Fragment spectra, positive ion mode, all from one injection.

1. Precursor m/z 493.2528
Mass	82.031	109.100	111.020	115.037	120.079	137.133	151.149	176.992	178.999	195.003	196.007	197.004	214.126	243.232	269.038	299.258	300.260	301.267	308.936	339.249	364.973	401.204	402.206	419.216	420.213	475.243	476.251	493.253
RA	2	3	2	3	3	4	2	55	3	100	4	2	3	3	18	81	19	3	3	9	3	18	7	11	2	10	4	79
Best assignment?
[M+Na]+ of LPG 15:0, C21H43O9P. Elutes at 373 s.
Annotated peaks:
137.133 C10H17+
176.992 C3H7NaO5P+
195.003 C3H9NaO6P+
269.038 C6H15NaO8P+
299.258 C18H35O3+ (C3H8NaO6P lost)
339.249 C18H36NaO4+ (C3H7O5P lost)
401.204 C18H35NaO6P+ (C3H8O3 lost)
419.216 C18H37NaO7P+ (C3H6O2 lost)
475.243 C21H41NaO8P+ (H2O lost)
493.253 C21H43NaO9P+ precursor

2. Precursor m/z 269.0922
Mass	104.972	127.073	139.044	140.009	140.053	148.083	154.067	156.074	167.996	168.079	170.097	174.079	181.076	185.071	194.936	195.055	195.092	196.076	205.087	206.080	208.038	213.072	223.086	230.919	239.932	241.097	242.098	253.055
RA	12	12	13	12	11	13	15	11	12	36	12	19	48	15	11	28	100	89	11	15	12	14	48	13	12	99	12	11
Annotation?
Composition C15H13N2O3+; not identified further. Elutes at 306 s.
Annotated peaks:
170.097 C12H12N+ (C3HNO3 lost)
174.079 C10H10N2O+•
181.076 C12H9N2+ (C3H4O3 lost)
185.071 C11H9N2O+ (C4H4O2 lost)
195.055 C12H7N2O+ (C3H6O2 lost)
195.092 C13H11N2+ (C2H2O3 lost)
196.076 C13H10NO+ (C2H3NO2 lost)
223.086 C14H11N2O+ (CH2O2 lost)
241.097 C14H13N2O2+ (CO lost)

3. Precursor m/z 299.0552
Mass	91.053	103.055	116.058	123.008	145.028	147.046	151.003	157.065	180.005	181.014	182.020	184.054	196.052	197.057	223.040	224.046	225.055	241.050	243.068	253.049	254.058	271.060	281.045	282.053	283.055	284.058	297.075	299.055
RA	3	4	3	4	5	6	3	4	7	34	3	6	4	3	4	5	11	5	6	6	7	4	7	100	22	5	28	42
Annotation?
Likely formula C16H10O6 ([M+H]+, ion C16H11O6+). Elutes at 314 s.
Annotated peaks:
145.028 C9H5O2+ (C7H6O4 lost)
181.014 C8H5O5+ (C8H6O lost)
225.055 C14H9O3+ (C2H2O3 lost)
241.050 C14H9O4+ (C2H2O2 lost)
253.049 C15H9O4+ (CH2O2 lost)
271.060 C15H11O5+ (CO lost)
281.045 C16H9O5+ (H2O lost)
282.053 C16H10O5+•
299.055 C16H11O6+ precursor
Ranked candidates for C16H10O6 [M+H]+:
Irisone B, O=c1c(-c2ccccc2O)coc2cc3c(c(O)c12)OCO3 (36%)
not listed (64%)

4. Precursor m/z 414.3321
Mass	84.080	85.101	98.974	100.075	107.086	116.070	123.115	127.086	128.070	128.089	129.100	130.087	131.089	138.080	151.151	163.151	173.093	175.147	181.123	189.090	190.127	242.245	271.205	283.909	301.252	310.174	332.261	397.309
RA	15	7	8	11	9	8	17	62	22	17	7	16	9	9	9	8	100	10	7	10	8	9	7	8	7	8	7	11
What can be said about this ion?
Composition C22H44N3O4+; not identified further. Elutes at 392 s.
Annotated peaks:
84.080 C5H10N+
85.101 C6H13+
107.086 C8H11+
116.070 C5H10NO2+
127.086 C6H11N2O+
128.070 C6H10NO2+
173.093 C7H13N2O3+
181.123 C11H17O2+
189.090 C12H13O2+
271.205 C19H27O+ (C3H17N3O3 lost)
301.252 C21H33O+ (CH11N3O3 lost)

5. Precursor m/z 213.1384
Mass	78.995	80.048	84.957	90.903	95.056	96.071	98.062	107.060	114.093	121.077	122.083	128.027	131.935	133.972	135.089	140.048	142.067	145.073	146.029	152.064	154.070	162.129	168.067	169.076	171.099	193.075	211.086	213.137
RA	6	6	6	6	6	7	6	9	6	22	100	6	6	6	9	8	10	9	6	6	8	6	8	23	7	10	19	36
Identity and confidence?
Composition C14H17N2+; not identified further. Elutes at 312 s.
Annotated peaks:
107.060 C6H7N2+ (C8H10 lost)
122.083 C7H10N2+•
169.076 C11H9N2+ (C3H8 lost)
213.137 C14H17N2+ precursor

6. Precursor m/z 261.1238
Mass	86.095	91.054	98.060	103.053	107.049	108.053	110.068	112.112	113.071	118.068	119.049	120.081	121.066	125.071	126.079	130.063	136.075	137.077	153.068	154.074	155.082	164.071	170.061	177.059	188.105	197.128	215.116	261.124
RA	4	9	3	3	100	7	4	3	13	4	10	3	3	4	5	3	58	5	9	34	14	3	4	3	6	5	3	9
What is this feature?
Tentative: cyclo(tyrosyl-prolyl) (C14H16N2O3, [M+H]+), C1CCN2C(=O)C(Cc3ccc(O)cc3)N=C(O)C12, or a close isomer. Class: Organic acids and derivatives > Carboxylic acids and derivatives. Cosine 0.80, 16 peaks. Elutes at 83 s.
Annotated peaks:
91.054 C7H7+ (C7H10N2O3 lost)
98.060 C5H8NO+ (C9H9NO2 lost)
107.049 C7H7O+ (C7H10N2O2 lost)
113.071 C5H9N2O+ (C9H8O2 lost)
119.049 C8H7O+ (C6H10N2O2 lost)
125.071 C6H9N2O+ (C8H8O2 lost)
136.075 C8H10NO+ (C6H7NO2 lost)
154.074 C7H10N2O2+•
155.082 C7H11N2O2+ (C7H6O lost)
164.071 C9H10NO2+ (C5H7NO lost)
261.124 C14H17N2O3+ precursor

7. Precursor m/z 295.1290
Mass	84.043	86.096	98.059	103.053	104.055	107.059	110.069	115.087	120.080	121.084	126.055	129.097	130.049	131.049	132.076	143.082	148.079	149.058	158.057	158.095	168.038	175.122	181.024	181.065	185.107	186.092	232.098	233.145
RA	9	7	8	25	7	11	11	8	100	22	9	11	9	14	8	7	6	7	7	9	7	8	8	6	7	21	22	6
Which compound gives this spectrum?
Likely formula C14H18N2O5 ([M+H]+, ion C14H19N2O5+). Elutes at 81 s.
Annotated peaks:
86.096 C5H12N+
98.059 C5H8NO+ (C9H11NO4 lost)
115.087 C5H11N2O+ (C9H8O4 lost)
120.080 C8H10N+ (C6H9NO5 lost)
126.055 C6H8NO2+ (C8H11NO3 lost)
130.049 C5H8NO3+ (C9H11NO2 lost)
131.049 C9H7O+ (C5H12N2O4 lost)
143.082 C6H11N2O2+ (C8H8O3 lost)
158.095 C11H12N+ (C3H7NO5 lost)
181.024 C7H5N2O4+ (C7H14O lost)
181.065 C13H9O+ (CH10N2O4 lost)
185.107 C12H13N2+ (C2H6O5 lost)
186.092 C12H12NO+ (C2H7NO4 lost)
232.098 C13H14NO3+ (CH5NO2 lost)
Ranked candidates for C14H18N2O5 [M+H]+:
Glutamylphenylalanine, NC(CCC(=O)NC(Cc1ccccc1)C(=O)O)C(=O)O (35%)
Gaburedin A, O=C(O)CCCNC(=O)NC(Cc1ccccc1)C(=O)O (4%)
not listed (61%)

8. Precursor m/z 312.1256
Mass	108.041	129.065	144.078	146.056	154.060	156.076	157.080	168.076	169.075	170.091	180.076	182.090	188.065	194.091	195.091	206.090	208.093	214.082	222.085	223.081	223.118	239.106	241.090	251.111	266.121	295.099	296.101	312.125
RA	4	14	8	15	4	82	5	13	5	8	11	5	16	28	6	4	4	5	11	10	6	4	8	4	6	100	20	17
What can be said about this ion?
Level 4: C13H23NO4S | [M+Na]+. Elutes at 244 s.
Annotated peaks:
108.041 C4H7NNaO+
144.078 C8H11NNa+ (C5H12O4S lost)
188.065 C12H12S+•
208.093 C9H15NNaO3+ (C4H8OS lost)
241.090 C12H17O3S+ (CH6NNaO lost)
295.099 C13H20NaO4S+ (NH3 lost)
312.125 C13H23NNaO4S+ precursor

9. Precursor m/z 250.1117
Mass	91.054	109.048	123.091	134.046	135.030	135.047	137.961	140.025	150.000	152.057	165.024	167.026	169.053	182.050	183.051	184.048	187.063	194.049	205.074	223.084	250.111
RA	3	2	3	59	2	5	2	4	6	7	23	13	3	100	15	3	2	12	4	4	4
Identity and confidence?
Likely formula C11H15N5S ([M+H]+, ion C11H16N5S+). Likely class: Imidazopyrimidines. Elutes at 270 s.
Annotated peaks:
134.046 C5H4N5+ (C6H12S lost)
165.024 C6H5N4S+ (C5H11N lost)
167.026 C5H5N5S+•
182.050 C6H8N5S+ (C5H8 lost)
194.049 C7H8N5S+ (C4H8 lost)
250.111 C11H16N5S+ precursor
Ranked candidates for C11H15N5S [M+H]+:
N-(3-methylbut-2-enyl)-2-methylsulfanyl-7H-purin-6-amine, CSc1nc(NCC=C(C)C)c2[nH]cnc2n1 (34%)
not listed (66%)

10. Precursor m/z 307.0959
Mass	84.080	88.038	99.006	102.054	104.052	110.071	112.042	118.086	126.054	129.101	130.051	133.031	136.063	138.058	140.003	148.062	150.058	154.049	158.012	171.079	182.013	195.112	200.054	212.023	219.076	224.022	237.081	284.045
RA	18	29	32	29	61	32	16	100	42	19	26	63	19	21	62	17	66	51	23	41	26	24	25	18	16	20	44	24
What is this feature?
Composition C11H19N2O6S+; not identified further. Likely class: Carboxylic acids and derivatives. Elutes at 39 s.
Annotated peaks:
88.038 C3H6NO2+
102.054 C4H8NO2+
118.086 C5H12NO2+ (C6H7NO4S lost)
129.101 C6H13N2O+ (C5H6O5S lost)
133.031 C5H9O2S+ (C6H10N2O4 lost)
136.063 C7H8N2O+•
138.058 C4H12NO2S+ (C7H7NO4 lost)
140.003 C5H4N2OS+•
150.058 C5H12NO2S+ (C6H7NO4 lost)
154.049 C7H8NO3+ (C4H11NO3S lost)
158.012 C2H8NO5S+ (C9H11NO lost)
195.112 C10H15N2O2+ (CH4O4S lost)
200.054 C8H10NO5+ (C3H9NOS lost)
212.023 C5H10NO6S+ (C6H9N lost)
219.076 C11H11N2O3+ (H8O3S lost)
224.022 C6H10NO6S+ (C5H9N lost)

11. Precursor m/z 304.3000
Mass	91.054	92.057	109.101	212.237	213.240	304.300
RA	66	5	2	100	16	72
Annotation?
Benzododecinium, CCCCCCCCCCCC[N+](C)(C)Cc1ccccc1 or a close isomer (C21H38N, [M]+). Likely class: Benzene and substituted derivatives. Elutes at 380 s.
Annotated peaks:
91.054 C7H7+
212.237 C14H30N+ (C7H8 lost)
304.300 C21H38N+ precursor
Ranked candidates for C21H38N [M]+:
Benzododecinium, CCCCCCCCCCCC[N+](C)(C)Cc1ccccc1 (95%)
not listed (5%)

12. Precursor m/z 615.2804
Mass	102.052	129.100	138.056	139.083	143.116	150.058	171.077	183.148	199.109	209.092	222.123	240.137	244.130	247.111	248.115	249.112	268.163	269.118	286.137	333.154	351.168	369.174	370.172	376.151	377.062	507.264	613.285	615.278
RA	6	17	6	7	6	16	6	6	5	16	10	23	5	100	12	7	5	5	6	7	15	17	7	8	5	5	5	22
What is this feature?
Likely formula C26H42N6O9S ([M+H]+, ion C26H43N6O9S+). Likely class: Polypeptides. Elutes at 88 s.
Annotated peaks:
150.058 C5H12NO2S+
171.077 C7H11N2O3+
199.109 C9H15N2O3+
209.092 C10H13N2O3+
222.123 C11H16N3O2+
351.168 C13H27N4O5S+
370.172 C15H24N5O6+
615.278 C26H43N6O9S+ precursor
Ranked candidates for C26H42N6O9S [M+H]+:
CSCCC(NC(=O)C1CCCN1C(=O)C(CCC(=O)O)NC(=O)C(CCCCN)NC(=O)C1CCC(=O)N1)C(=O)O (in silico) (21%)
not listed (79%)

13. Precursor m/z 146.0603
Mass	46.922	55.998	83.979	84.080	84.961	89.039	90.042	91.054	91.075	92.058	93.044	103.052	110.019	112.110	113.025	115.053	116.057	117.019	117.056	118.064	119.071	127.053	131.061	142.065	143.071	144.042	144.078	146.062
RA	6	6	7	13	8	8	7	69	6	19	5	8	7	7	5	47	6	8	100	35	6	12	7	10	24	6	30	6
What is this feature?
Composition C9H8NO+; not identified further. Likely class: Indoles and derivatives. Elutes at 53 s.
Annotated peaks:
89.039 C7H5+ (C2H3NO lost)
91.054 C7H7+ (C2HNO lost)
117.056 C8H7N+•
118.064 C8H8N+ (CO lost)

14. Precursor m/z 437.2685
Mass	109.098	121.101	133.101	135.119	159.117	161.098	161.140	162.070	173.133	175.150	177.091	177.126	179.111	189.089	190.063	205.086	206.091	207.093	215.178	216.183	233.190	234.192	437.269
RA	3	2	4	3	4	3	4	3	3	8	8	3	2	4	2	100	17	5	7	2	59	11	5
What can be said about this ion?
Composition C28H37O4+; not identified further. Elutes at 417 s.
Annotated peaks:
159.117 C12H15+
177.091 C11H13O2+
205.086 C12H13O3+
215.178 C16H23+
233.190 C16H25O+
437.269 C28H37O4+ precursor

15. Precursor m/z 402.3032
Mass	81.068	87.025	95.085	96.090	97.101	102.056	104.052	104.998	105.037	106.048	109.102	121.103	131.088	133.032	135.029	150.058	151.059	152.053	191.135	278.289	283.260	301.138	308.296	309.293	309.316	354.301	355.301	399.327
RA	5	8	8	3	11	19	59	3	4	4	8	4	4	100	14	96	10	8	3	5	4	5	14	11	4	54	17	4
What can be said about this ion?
Likely formula C22H43NO3S ([M+H]+, ion C22H44NO3S+). Elutes at 496 s.
Annotated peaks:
87.025 C4H7S+
95.085 C7H11+
97.101 C7H13+
104.052 C4H10NS+
105.037 C4H9OS+
109.102 C8H13+
133.032 C5H9O2S+
150.058 C5H12NO2S+
152.053 C8H10NS+
308.296 C20H38NO+ (C2H6O2S lost)
354.301 C21H40NO3+ (CH4S lost)

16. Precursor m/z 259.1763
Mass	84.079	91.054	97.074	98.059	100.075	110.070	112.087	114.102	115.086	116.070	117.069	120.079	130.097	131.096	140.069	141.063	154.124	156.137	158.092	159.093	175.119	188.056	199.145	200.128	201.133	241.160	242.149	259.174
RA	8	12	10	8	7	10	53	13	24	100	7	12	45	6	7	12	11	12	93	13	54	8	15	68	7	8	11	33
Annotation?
Likely formula C11H22N4O3 ([M+H]+, ion C11H23N4O3+). Likely class: Carboxylic acids and derivatives. Elutes at 42 s.
Annotated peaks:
91.054 C7H7+ (C4H16N4O3 lost)
98.059 C5H8NO+ (C6H15N3O2 lost)
100.075 C5H10NO+ (C6H13N3O2 lost)
112.087 C5H10N3+ (C6H13NO3 lost)
114.102 C5H12N3+ (C6H11NO3 lost)
115.086 C5H11N2O+ (C6H12N2O2 lost)
116.070 C5H10NO2+ (C6H13N3O lost)
117.069 C9H9+ (C2H14N4O3 lost)
130.097 C5H12N3O+ (C6H11NO2 lost)
156.137 C9H18NO+ (C2H5N3O2 lost)
158.092 C6H12N3O2+ (C5H11NO lost)
175.119 C6H15N4O2+ (C5H8O lost)
199.145 C10H19N2O2+ (CH4N2O lost)
200.128 C10H18NO3+ (CH5N3 lost)
242.149 C11H20N3O3+ (NH3 lost)
259.174 C11H23N4O3+ precursor
Ranked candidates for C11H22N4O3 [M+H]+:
Arg-C5:0, CCCCC(=O)NC(CCCNC(=N)N)C(=O)O (in silico) (12%)
CC(C)CC(=O)NC(CCCNC(=N)N)C(=O)O (in silico) (6%)
not listed (82%)

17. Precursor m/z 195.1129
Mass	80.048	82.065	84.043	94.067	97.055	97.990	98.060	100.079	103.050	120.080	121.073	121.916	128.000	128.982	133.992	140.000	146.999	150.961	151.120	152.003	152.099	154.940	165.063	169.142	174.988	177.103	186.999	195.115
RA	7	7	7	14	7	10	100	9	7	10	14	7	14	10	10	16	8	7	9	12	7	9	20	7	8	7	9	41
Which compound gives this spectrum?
Composition C10H15N2O2+; not identified further. Elutes at 50 s.
Annotated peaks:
82.065 C5H8N+ (C5H7NO2 lost)
98.060 C5H8NO+ (C5H7NO lost)
103.050 C3H7N2O2+ (C7H8 lost)
120.080 C8H10N+ (C2H5NO2 lost)
177.103 C10H13N2O+ (H2O lost)

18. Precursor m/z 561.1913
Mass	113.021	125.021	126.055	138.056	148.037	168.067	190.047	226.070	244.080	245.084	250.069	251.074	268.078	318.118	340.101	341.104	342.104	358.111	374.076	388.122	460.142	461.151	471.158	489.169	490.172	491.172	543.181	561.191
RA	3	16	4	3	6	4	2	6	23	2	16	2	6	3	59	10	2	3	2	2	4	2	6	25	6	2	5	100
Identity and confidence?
Likely formula C21H34N2O14 ([M+Na]+, ion C21H34N2NaO14+). Likely class: Organooxygen compounds. Elutes at 35 s.
Annotated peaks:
113.021 C3H6NaO3+
125.021 C4H6NaO3+
126.055 C6H8NO2+
138.056 C7H8NO2+
148.037 C6H7NNaO2+
244.080 C8H15NNaO6+
268.078 C10H15NNaO6+
318.118 C13H20NO8+
358.111 C13H21NNaO9+
543.181 C21H32N2NaO13+ (H2O lost)
561.191 C21H34N2NaO14+ precursor
Ranked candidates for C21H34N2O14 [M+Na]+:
CC(=O)NC1C(O)OC(CO)C(OC2OC(COC(C)=O)C(O)C(OC(C)C(=O)O)C2NC(C)=O)C1O (in silico) (13%)
(NAG)(DAM)-None, CC(=O)NC1C(OC2C(COC(C)=O)OC(O)C(NC(C)=O)C2OC(C)C(=O)O)OC(CO)C(O)C1O (12%)
(DAG)(NAM)-None, CC(=O)NC1C(OC2C(CO)OC(O)C(NC(C)=O)C2OC(C)C(=O)O)OC(COC(C)=O)C(O)C1O (4%)
not listed (71%)

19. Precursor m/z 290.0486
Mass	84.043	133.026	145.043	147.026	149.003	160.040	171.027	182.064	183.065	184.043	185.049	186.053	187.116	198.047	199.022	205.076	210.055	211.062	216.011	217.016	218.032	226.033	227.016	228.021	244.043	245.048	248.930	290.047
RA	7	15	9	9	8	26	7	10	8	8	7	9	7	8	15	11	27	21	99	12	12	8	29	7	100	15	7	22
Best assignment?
Likely formula C14H11NO4S ([M+H]+, ion C14H12NO4S+). Elutes at 276 s.
Annotated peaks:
147.026 C9H7S+ (C5H5NO4 lost)
171.027 C11H7S+ (C3H5NO4 lost)
199.022 C12H7OS+ (C2H5NO3 lost)
210.055 C13H8NO2+ (CH4O2S lost)
211.062 C13H9NO2+•
216.011 C11H6NO2S+ (C3H6O2 lost)
226.033 C13H8NOS+ (CH2O2 + H2O lost)
227.016 C13H7O2S+ (CH5NO2 lost)
244.043 C13H10NO2S+ (CH2O2 lost)
290.047 C14H12NO4S+ precursor
Ranked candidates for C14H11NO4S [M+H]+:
O=C1C2=C(SCCC(C(=O)O)N2)C(=O)c2ccccc21 (in silico) (20%)
not listed (80%)

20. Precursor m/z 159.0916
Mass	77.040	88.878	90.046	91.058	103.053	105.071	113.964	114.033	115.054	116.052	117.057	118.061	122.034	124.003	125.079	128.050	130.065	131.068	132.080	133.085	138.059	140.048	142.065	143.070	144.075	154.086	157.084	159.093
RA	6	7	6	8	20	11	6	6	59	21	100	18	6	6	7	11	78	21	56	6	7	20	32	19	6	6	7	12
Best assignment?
Likely formula C10H10N2 ([M+H]+, ion C10H11N2+). Likely class: Indoles and derivatives. Elutes at 56 s.
Annotated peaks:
115.054 C9H7+ (CH4N2 lost)
117.057 C8H7N+•
128.050 C9H6N+ (CH5N lost)
130.065 C9H8N+ (CH3N lost)
132.080 C9H10N+ (HCN lost)
142.065 C10H8N+ (NH3 lost)
159.093 C10H11N2+ precursor
Ranked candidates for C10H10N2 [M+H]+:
1,2,3,4-tetrahydropyrrolo[2,3-b]indole, c1ccc2c3c([nH]c2c1)NCC3 (39%)
3-(aziridin-2-yl)-1H-indole, c1ccc2c(C3CN3)c[nH]c2c1 (10%)
2-(1H-indol-3-yl)ethanimine, N=CCc1c[nH]c2ccccc12 (6%)
not listed (45%)

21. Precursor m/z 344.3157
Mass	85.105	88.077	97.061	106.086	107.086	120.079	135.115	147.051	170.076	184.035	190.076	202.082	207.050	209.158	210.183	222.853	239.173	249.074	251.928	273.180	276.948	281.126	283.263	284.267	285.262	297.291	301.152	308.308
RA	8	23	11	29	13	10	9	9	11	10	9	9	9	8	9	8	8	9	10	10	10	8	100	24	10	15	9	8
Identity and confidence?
Composition C20H42NO3+; not identified further. Likely class: Fatty Acyls. Elutes at 404 s.
Annotated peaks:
106.086 C4H12NO2+
283.263 C18H35O2+ (C2H7NO lost)
Ranked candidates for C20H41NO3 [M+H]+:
N,N-bis(2-hydroxyethyl)hexadecanamide, CCCCCCCCCCCCCCCC(=O)N(CCO)CCO (38%)
2-(2-aminoethoxy)ethyl hexadecanoate, CCCCCCCCCCCCCCCC(=O)OCCOCCN (6%)
not listed (56%)

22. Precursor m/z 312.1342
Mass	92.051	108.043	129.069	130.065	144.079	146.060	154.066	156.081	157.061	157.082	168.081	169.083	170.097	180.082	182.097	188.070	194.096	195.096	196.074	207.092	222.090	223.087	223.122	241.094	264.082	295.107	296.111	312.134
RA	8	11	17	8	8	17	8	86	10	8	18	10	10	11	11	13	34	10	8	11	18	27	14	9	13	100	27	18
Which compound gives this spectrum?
Composition C17H18N3O3+; not identified further. Elutes at 245 s.
Annotated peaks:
108.043 C6H6NO+
129.069 C10H9+ (C7H9N3O3 lost)
130.065 C9H8N+ (C8H10N2O3 lost)
146.060 C9H8NO+ (C8H10N2O2 lost)
156.081 C11H10N+ (C6H8N2O3 lost)
157.061 C6H9N2O3+ (C11H9N lost)
168.081 C12H10N+ (C5H8N2O3 lost)
170.097 C12H12N+ (C5H6N2O3 lost)
182.097 C13H12N+ (C4H6N2O3 lost)
188.070 C11H10NO2+ (C6H8N2O lost)
194.096 C14H12N+ (C3H6N2O3 lost)
207.092 C14H11N2+ (C3H7NO3 lost)
222.090 C15H12NO+ (C2H6N2O2 lost)
223.087 C14H11N2O+ (C3H7NO2 lost)
223.122 C15H15N2+ (C2H3NO3 lost)
295.107 C17H15N2O3+ (NH3 lost)
312.134 C17H18N3O3+ precursor

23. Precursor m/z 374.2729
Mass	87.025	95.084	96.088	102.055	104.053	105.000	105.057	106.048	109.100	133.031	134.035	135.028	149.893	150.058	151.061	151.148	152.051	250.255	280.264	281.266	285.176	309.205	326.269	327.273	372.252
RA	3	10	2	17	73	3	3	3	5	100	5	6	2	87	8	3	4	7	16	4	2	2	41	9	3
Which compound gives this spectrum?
Likely formula C20H39NO3S ([M+H]+, ion C20H40NO3S+). Likely class: Carboxylic acids and derivatives. Elutes at 460 s.
Annotated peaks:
95.084 C7H11+
102.055 C4H8NO2+
104.053 C4H10NS+
133.031 C5H9O2S+
150.058 C5H12NO2S+
280.264 C18H34NO+ (C2H6O2S lost)
326.269 C19H36NO3+ (CH4S lost)

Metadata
Listed for the study as a whole: Staphylococcus aureus, Staphylococcus haemolyticus, Acinetobacter pittii, Pantoea conspicua
Acquired on: maXis
This injection: method: C18 reversed phase, positive mode, maXis Impact; extract: 50% methanol; material: bacterial isolate extract
Title: Metabolome vs Metagenome Project
Tags: Bacteria, ISS
